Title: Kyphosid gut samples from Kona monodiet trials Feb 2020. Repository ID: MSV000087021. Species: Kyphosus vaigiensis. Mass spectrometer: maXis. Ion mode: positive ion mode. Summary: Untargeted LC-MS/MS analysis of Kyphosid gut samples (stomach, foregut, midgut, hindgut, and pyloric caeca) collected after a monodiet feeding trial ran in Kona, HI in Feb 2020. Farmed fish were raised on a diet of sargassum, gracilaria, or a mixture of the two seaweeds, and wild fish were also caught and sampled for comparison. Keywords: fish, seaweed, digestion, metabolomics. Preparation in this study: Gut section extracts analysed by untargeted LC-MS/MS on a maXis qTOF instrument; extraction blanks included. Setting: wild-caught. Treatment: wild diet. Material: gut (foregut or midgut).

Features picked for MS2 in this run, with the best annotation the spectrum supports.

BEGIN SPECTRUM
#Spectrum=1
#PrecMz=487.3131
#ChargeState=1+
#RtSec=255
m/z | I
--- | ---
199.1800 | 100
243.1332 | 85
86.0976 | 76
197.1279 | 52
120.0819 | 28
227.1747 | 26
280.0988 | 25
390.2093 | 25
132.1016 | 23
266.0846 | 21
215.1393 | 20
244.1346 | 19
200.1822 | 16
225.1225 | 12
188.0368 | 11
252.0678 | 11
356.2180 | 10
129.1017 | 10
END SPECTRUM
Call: Ion C23H43N4O7+, likely [M+H]+ of C23H42N4O7; structure open.
Assigned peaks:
356.2180: C17H30N3O5+
243.1332: C11H19N2O4+
227.1747: C12H23N2O2+
215.1393: C10H19N2O3+
199.1800: C11H23N2O+
197.1279: C10H17N2O2+
132.1016: C6H14NO2+
129.1017: C6H13N2O+

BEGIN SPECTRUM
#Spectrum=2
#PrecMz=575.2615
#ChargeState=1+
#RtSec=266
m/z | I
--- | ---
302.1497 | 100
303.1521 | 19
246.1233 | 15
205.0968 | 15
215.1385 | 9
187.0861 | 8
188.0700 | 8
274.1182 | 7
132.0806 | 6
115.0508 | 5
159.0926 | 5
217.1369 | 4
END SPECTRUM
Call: Composition C30H35N6O6+; not identified further.
Assigned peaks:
302.1497: C16H20N3O3+
274.1182: C14H16N3O3+
246.1233: C13H16N3O2+
215.1385: C10H19N2O3+
205.0968: C11H13N2O2+
188.0700: C11H10NO2+
187.0861: C11H11N2O+
159.0926: C10H11N2+
132.0806: C9H10N+
115.0508: C4H7N2O2+

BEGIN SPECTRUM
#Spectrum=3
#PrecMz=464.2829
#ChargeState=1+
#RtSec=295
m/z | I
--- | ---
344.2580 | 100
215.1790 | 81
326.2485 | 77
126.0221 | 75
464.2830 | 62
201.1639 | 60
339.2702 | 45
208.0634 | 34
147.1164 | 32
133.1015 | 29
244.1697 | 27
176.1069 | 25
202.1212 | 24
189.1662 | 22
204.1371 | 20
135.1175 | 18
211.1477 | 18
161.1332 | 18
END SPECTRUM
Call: Composition C26H42NO4S+; not identified further.
Assigned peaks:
464.2830: precursor
344.2580: C22H34NO2+
326.2485: C22H32NO+
244.1697: C16H22NO+
215.1790: C16H23+
211.1477: C16H19+
208.0634: C7H14NO4S+
201.1639: C15H21+
176.1069: C11H14NO+
161.1332: C12H17+
147.1164: C11H15+
135.1175: C10H15+
133.1015: C10H13+
126.0221: C2H8NO3S+

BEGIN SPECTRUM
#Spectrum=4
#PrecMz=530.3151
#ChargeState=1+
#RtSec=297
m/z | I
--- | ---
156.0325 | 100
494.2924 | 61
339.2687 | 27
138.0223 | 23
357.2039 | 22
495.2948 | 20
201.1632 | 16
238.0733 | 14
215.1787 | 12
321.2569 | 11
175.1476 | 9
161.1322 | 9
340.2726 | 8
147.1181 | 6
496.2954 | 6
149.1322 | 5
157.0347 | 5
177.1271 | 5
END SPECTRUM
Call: Ion C27H48NO7S+, likely [M+H]+ of C27H47NO7S; structure open. Likely class: Steroids and steroid derivatives.
Assigned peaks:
494.2924: C27H44NO5S+
339.2687: C24H35O+
321.2569: C24H33+
215.1787: C16H23+
201.1632: C15H21+
177.1271: C12H17O+
175.1476: C13H19+
161.1322: C12H17+
156.0325: C3H10NO4S+
149.1322: C11H17+
138.0223: C3H8NO3S+
Ranked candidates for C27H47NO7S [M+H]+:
0.13 CC(CCC(=O)NC(CO)CS(=O)(=O)O)C1CCC2C3CCC4CC(O)CCC4(C)C3CC(O)C12C
0.10 CC(CCC(=O)NC(CO)CS(=O)(=O)O)C1CCC2C3C(O)CC4CC(O)CCC4(C)C3CCC12C (in silico)
0.04 CC(CCC(=O)NCC(O)CS(=O)(=O)O)C1CCC2C3C(O)CC4CC(O)CCC4(C)C3CCC12C (in silico)
0.73 other

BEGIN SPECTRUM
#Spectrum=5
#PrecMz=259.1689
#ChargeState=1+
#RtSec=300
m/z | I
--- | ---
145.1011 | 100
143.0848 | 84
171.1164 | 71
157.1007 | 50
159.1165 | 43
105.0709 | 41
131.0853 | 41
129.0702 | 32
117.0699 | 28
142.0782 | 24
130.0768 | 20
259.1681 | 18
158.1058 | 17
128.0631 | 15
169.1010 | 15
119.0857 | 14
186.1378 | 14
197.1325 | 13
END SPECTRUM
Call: Composition C17H23O2+; not identified further.
Assigned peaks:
259.1681: precursor
197.1325: C15H17+
171.1164: C13H15+
169.1010: C13H13+
159.1165: C12H15+
157.1007: C12H13+
145.1011: C11H13+
143.0848: C11H11+
142.0782: C11H10+•
131.0853: C10H11+
129.0702: C10H9+
128.0631: C10H8+•
119.0857: C9H11+
117.0699: C9H9+
105.0709: C8H9+

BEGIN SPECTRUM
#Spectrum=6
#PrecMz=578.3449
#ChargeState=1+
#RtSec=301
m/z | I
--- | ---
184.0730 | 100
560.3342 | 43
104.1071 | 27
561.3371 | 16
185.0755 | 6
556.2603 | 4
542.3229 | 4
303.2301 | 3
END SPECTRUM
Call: Level 3: related to LPC 18:2, with +C2H2O2 (+58.0055 Da). So [M+H]+ of C28H52NO9P. Treat the relationship as a lead only.
Assigned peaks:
560.3342: C28H51NO8P+
184.0730: C5H15NO4P+
104.1071: C5H14NO+

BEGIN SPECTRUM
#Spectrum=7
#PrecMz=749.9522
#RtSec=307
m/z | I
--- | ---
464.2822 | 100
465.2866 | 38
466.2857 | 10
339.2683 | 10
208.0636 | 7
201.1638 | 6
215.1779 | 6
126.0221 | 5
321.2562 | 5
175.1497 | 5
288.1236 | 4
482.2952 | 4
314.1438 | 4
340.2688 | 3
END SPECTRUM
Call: No annotation.

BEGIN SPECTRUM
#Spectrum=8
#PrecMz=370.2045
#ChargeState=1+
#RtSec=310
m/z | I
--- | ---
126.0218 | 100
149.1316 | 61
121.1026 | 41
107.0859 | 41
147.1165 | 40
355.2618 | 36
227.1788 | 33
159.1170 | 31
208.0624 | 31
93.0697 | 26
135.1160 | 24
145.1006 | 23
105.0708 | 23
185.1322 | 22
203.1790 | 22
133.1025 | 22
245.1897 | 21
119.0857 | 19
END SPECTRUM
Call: Composition C19H32NO4S+; not identified further.
Assigned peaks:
245.1897: C17H25O+
227.1788: C17H23+
203.1790: C15H23+
185.1322: C14H17+
159.1170: C12H15+
147.1165: C11H15+
145.1006: C11H13+
135.1160: C10H15+
126.0218: C2H8NO3S+
119.0857: C9H11+
107.0859: C8H11+
105.0708: C8H9+
93.0697: C7H9+
